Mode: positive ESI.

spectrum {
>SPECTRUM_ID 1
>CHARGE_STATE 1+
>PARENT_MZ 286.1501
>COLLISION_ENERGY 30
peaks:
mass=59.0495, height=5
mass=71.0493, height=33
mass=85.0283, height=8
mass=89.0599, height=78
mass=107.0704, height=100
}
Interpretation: Composition C10H24NO8+; not identified further. It comes off at 7.5 min.

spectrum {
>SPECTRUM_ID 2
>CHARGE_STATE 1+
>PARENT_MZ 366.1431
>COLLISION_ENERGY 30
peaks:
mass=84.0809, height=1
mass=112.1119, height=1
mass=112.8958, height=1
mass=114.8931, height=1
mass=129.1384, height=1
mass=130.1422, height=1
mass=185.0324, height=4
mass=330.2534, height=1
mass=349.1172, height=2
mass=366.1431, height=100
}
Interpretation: Likely formula C15H25N3O5 ([M+K]+, ion C15H25KN3O5+). Likely class: Carboxylic acids and derivatives. Another ion of the same compound would help confirm this. It comes off at 6.7 min.

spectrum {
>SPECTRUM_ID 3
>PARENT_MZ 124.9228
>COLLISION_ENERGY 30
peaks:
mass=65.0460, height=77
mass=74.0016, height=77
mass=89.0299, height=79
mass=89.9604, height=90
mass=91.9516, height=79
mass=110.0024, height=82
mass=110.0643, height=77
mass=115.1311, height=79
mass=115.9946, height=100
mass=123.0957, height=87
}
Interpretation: Unknown. It comes off at 6.9 min.

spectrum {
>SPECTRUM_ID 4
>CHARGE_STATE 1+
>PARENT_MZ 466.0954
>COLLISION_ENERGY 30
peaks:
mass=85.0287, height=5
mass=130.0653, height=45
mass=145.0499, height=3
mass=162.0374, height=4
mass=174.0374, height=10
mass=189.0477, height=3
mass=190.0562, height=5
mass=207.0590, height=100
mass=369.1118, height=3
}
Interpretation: [M+NH4]+, C16H20N2O9S2, O=S(=O)(O)ON=C(Cc1c[nH]c2ccccc12)SC1OC(CO)C(O)C(O)C1O, Indolylmethyl glucosinolate [level 2]. Class: Organic oxygen compounds / Organooxygen compounds. It comes off at 6.0 min.

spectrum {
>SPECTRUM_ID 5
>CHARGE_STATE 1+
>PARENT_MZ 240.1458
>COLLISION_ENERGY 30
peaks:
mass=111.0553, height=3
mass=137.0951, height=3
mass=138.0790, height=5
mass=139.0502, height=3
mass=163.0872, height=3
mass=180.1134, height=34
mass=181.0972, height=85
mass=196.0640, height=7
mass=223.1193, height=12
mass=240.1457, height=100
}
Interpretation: Likely formula C10H17N5O2 ([M+H]+, ion C10H18N5O2+). It comes off at 6.6 min.

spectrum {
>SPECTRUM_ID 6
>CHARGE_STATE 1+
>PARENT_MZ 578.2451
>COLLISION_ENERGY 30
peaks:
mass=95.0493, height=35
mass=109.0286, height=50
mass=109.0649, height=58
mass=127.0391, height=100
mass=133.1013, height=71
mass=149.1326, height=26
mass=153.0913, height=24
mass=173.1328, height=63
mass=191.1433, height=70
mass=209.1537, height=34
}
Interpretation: Likely formula C25H36O14 ([M+NH4]+, ion C25H40NO14+). It comes off at 7.2 min.
Structure candidates for C25H36O14 [M+NH4]+, most likely first: 11% CC(CCC1C(CO)=CC(=O)CC1(C)C)OC1OC(COC(=O)CC(=O)O)C(O)C(OC(=O)CC(=O)O)C1O (in silico); 89% not listed

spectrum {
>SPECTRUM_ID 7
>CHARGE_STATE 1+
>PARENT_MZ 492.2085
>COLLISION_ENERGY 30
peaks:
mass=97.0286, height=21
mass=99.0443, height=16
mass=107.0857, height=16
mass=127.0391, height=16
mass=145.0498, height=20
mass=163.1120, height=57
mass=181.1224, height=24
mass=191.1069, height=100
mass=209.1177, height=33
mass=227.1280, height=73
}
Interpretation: Likely formula C21H30O12 ([M+NH4]+, ion C21H34NO12+). It comes off at 5.8 min.

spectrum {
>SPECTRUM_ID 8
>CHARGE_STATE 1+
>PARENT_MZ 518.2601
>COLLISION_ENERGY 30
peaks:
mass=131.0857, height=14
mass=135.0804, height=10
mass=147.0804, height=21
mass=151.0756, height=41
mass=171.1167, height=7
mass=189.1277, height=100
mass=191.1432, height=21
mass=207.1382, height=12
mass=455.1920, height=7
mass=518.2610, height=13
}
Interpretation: Fragment formulas: 207.1382 C13H19O2+, 191.1432 C13H19O+, 189.1277 C13H17O+, 151.0756 C9H11O2+, 147.0804 C10H11O+, 131.0857 C10H11+. Likely formula C24H36O11 ([M+NH4]+, ion C24H40NO11+). It comes off at 6.5 min.

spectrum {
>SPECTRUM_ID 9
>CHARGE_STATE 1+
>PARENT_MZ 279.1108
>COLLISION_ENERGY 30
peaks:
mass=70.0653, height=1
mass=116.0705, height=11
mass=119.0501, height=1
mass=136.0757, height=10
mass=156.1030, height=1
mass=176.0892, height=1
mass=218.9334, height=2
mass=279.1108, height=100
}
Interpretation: Composition C12H20KN2O3+; not identified further. Another ion of the same compound would help confirm this. It comes off at 7.4 min.

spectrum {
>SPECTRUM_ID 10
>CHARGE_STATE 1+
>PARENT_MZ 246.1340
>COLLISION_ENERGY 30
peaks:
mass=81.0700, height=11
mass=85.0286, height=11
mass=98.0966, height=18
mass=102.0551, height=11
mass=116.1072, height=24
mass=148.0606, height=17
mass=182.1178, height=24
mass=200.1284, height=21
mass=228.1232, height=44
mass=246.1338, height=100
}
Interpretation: Likely formula C11H19NO5 ([M+H]+, ion C11H20NO5+). It comes off at 7.5 min.

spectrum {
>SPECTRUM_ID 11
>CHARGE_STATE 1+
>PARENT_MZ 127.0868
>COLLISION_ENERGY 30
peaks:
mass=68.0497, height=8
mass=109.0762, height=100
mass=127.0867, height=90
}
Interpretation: Likely formula C6H10N2O ([M+H]+, ion C6H11N2O+). It comes off at 5.7 min.

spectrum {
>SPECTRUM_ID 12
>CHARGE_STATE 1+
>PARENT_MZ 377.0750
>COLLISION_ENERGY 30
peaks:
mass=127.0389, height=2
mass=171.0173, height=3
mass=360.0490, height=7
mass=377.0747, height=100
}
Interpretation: Likely formula C15H18N2O7 ([M+K]+, ion C15H18KN2O7+). Another ion of the same compound would help confirm this. It comes off at 6.7 min.

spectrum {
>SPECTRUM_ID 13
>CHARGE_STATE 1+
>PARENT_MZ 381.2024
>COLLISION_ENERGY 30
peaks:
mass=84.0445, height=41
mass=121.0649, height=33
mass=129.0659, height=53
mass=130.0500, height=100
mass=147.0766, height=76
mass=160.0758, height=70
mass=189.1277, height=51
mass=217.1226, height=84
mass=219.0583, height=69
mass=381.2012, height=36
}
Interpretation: Likely formula C19H28N2O6 ([M+H]+, ion C19H29N2O6+). Likely class: Carboxylic acids and derivatives. It comes off at 6.0 min.

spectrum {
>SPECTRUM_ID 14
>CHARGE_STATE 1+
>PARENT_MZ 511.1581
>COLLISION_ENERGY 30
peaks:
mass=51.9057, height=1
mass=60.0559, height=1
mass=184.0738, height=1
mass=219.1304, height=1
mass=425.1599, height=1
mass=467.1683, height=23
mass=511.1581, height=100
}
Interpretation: Likely formula C22H32O11 ([M+K]+, ion C22H32KO11+). Another ion of the same compound would help confirm this. It comes off at 6.1 min.

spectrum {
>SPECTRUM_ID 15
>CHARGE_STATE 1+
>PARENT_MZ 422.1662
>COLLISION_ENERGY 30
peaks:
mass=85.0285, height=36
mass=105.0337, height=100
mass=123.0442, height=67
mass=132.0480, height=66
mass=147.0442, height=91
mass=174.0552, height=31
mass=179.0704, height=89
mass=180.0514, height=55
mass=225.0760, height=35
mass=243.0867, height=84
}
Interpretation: Fragments: 179.0704 C10H11O3+, 147.0442 C9H7O2+, 105.0337 C7H5O+. Composition C17H28NO11+; not identified further. It comes off at 5.8 min.

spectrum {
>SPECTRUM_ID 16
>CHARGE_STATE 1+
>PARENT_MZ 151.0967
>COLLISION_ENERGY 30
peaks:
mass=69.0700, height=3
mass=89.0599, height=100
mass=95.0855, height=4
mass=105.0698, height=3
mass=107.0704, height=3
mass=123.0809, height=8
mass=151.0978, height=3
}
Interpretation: Composition C6H15O4+; not identified further. Likely class: Organooxygen compounds. It comes off at 6.6 min.

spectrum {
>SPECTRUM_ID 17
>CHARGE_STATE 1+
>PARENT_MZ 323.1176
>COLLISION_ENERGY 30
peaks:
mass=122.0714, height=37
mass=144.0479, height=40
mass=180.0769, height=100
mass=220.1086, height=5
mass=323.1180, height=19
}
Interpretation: C14H19N4O3S+ fits the precursor and fragments; [M+H]+ of C14H18N4O3S. Structure not assigned. It comes off at 6.1 min.

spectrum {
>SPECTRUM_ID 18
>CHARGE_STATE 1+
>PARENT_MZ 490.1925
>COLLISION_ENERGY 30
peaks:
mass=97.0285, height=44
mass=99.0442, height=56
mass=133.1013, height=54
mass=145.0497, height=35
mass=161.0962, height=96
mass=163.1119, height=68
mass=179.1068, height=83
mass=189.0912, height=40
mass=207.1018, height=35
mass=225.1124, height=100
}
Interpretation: Likely formula C21H28O12 ([M+NH4]+, ion C21H32NO12+). It comes off at 6.6 min.

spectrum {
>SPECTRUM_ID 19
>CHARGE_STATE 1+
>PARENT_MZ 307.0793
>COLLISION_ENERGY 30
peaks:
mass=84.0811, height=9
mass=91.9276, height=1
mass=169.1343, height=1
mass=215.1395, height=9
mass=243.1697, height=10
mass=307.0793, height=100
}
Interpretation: No confident match or formula. It comes off at 6.9 min.

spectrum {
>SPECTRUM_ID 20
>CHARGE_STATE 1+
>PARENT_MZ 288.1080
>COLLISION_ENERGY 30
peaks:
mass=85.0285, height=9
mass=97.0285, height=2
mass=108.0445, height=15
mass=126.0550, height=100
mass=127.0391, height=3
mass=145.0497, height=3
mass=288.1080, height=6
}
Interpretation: Likely formula C12H17NO7 ([M+H]+, ion C12H18NO7+). It comes off at 6.4 min.

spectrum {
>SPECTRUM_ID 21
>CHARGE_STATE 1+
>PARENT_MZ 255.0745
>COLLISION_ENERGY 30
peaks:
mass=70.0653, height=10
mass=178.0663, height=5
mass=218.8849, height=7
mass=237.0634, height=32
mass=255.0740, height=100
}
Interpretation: Likely formula C9H16N2O4 ([M+K]+, ion C9H16KN2O4+). Likely class: Carboxylic acids and derivatives. Another ion of the same compound would help confirm this. It comes off at 7.3 min.

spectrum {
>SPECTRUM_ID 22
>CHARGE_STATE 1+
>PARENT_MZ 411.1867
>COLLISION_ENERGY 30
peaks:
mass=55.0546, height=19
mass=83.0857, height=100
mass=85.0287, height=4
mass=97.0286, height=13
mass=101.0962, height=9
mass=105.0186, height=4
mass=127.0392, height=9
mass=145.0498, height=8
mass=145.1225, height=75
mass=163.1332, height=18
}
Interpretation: Peaks explained: 163.1332 C8H19O3+, 145.1225 C8H17O2+, 83.0857 C6H11+, 55.0546 C4H7+. Likely formula C17H30O11 ([M+H]+, ion C17H31O11+). It comes off at 6.6 min.

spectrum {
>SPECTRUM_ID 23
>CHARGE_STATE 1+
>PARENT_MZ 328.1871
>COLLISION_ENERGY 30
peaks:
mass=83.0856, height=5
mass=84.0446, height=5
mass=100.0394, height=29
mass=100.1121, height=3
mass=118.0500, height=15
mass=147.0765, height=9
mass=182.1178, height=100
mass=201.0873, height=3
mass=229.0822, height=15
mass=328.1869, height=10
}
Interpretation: Likely formula C15H25N3O5 ([M+H]+, ion C15H26N3O5+). Likely class: Carboxylic acids and derivatives. It comes off at 6.7 min.
Structure candidates for C15H25N3O5 [M+H]+, most likely first: 22% NC(=O)CCC(NC(=O)CCC(=O)NC1CCCCC1)C(=O)O (in silico); 78% not listed

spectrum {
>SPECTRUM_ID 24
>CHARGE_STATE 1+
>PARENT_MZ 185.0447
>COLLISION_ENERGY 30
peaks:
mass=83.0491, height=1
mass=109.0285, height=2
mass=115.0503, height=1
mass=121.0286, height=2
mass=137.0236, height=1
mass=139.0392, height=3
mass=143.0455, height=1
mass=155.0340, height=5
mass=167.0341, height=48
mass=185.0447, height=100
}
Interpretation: Likely formula C8H8O5 ([M+H]+, ion C8H9O5+). It comes off at 6.7 min.

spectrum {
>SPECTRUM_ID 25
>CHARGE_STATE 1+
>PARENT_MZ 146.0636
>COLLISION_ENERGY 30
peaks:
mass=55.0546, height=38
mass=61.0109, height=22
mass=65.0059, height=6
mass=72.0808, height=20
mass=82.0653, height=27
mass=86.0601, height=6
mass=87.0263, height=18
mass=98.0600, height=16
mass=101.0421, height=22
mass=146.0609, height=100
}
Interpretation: No annotation. It comes off at 6.6 min.

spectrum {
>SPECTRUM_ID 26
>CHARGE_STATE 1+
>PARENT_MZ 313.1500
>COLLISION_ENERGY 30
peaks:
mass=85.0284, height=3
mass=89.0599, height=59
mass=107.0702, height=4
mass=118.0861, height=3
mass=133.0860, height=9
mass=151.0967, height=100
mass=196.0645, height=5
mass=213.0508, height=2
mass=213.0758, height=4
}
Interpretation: Likely formula C12H24O9 ([M+H]+, ion C12H25O9+). It comes off at 6.6 min.
Structure candidates for C12H24O9 [M+H]+, most likely first: 20% OCCOCCOCCOC1OC(CO)C(O)C(O)C1O (in silico); 80% not listed

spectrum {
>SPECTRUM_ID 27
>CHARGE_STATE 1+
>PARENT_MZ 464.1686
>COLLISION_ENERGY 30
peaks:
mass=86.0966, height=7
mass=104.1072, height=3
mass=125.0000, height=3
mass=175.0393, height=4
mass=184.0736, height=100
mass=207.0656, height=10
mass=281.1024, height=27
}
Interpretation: Likely formula C19H30NO10P ([M+H]+, ion C19H31NO10P+). Likely class: Glycerophospholipids. It comes off at 6.6 min.
Structure candidates for C19H30NO10P [M+H]+, most likely first: 12% COc1cc(C=CC(=O)OC(CO)COP(=O)([O-])OCC[N+](C)(C)C)cc(OC)c1O (in silico); 8% COc1cc(C=CC(=O)OCC(O)COP(=O)([O-])OCC[N+](C)(C)C)cc(OC)c1O (in silico); 80% not listed

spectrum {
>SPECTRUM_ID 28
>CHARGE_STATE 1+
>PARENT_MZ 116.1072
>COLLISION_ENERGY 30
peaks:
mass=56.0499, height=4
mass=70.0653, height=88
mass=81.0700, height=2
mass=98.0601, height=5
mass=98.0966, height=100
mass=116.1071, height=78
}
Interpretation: Composition C6H14NO+; not identified further. It comes off at 5.8 min.

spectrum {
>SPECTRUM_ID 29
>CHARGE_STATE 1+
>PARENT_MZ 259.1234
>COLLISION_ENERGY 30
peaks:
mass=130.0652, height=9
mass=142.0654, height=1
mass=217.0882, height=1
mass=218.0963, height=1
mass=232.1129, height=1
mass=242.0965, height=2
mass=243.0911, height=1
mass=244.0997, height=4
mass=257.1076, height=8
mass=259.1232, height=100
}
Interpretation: Composition C18H15N2+; not identified further. It comes off at 6.0 min.

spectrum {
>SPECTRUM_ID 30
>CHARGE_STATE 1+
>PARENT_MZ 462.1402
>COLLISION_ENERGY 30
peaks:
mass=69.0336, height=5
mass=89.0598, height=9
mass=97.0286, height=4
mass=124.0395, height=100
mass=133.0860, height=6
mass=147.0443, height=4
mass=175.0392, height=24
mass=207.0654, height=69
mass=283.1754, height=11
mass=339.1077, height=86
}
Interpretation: Peaks explained: 339.1077 C16H19O8+, 207.0654 C11H11O4+, 175.0392 C10H7O3+, 133.0860 C6H13O3+, 124.0395 C6H6NO2+, 89.0598 C4H9O2+. Tentative composition C22H24NO10+. It comes off at 6.2 min.

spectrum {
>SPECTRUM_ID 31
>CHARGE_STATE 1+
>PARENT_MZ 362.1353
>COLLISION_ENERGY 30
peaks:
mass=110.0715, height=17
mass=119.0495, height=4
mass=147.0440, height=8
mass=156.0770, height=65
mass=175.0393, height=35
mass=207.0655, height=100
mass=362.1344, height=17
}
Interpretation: Likely formula C17H19N3O6 ([M+H]+, ion C17H20N3O6+). Likely class: Carboxylic acids and derivatives. It comes off at 7.1 min.
Structure candidates for C17H19N3O6 [M+H]+, most likely first: 17% COc1cc(C=CC(=O)NC(Cc2cnc[nH]2)C(=O)O)cc(OC)c1O (in silico); 83% not listed

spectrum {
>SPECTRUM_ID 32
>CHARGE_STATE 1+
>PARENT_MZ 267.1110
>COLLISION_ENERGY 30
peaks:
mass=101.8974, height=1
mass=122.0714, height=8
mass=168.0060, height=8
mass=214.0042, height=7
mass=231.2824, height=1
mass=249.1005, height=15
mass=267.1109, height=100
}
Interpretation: Likely formula C11H20N2O3 ([M+K]+, ion C11H20KN2O3+). Likely class: Carboxylic acids and derivatives. Another ion of the same compound would help confirm this. It comes off at 6.7 min.

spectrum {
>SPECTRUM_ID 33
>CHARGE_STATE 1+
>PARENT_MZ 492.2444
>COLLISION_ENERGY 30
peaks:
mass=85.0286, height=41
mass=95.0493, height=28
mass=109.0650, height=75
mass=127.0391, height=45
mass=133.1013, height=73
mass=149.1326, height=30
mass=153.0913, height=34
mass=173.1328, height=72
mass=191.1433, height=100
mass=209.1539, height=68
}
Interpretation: Main product ions: 191.1433 C13H19O+, 173.1328 C13H17+, 133.1013 C10H13+, 109.0650 C7H9O+. Likely formula C22H34O11 ([M+NH4]+, ion C22H38NO11+). It comes off at 6.4 min.

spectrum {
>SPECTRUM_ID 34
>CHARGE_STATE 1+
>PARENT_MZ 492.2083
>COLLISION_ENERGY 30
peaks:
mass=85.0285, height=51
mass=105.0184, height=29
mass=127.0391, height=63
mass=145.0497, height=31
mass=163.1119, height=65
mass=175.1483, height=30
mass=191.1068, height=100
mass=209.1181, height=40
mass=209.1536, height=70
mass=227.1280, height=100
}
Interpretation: Fragment formulas: 227.1280 C12H19O4+, 191.1068 C12H15O2+. Likely formula C21H30O12 ([M+NH4]+, ion C21H34NO12+). It comes off at 6.4 min.

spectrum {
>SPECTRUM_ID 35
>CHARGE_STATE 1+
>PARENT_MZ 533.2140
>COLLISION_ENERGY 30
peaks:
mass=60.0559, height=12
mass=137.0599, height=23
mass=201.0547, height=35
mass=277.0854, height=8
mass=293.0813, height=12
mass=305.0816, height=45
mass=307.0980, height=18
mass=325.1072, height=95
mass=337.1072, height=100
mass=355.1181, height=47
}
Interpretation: Ion C23H33F3N4O5P+; neutral C23H32F3N4O5P, RDBE 9; structure open. It comes off at 6.2 min.

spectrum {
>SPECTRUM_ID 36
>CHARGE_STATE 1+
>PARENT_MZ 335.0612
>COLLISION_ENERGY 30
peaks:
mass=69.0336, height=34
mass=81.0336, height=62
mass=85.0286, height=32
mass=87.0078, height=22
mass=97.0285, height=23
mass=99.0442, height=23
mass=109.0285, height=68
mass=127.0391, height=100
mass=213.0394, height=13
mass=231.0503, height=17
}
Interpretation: Peaks explained: 127.0391 C6H7O3+, 109.0285 C6H5O2+, 81.0336 C5H5O+, 69.0336 C4H5O+. Tentative composition C12H15O11+. It comes off at 6.7 min.

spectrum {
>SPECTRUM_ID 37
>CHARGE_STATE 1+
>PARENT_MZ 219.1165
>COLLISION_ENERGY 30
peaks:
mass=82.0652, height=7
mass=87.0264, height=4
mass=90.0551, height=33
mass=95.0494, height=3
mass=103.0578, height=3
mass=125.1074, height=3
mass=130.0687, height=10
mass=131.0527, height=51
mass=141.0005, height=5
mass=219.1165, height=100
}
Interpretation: Likely formula C9H18N2O2S ([M+H]+, ion C9H19N2O2S+). Likely class: Carboxylic acids and derivatives. It comes off at 5.9 min.

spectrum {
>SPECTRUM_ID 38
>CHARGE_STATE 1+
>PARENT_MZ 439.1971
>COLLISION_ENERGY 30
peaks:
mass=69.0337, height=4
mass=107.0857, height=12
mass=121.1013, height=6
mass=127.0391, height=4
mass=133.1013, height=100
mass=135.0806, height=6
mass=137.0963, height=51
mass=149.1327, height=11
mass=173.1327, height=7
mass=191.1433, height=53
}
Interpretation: Composition C22H31O9+; not identified further. It comes off at 5.7 min.

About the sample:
Organism or sample type: Arabidopsis thaliana
Acquired on: Thermo Q Exactive HF hybrid Orbitrap
Sample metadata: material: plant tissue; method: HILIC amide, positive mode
Data set: Arabidopsis Nit1 knockout metabolomics
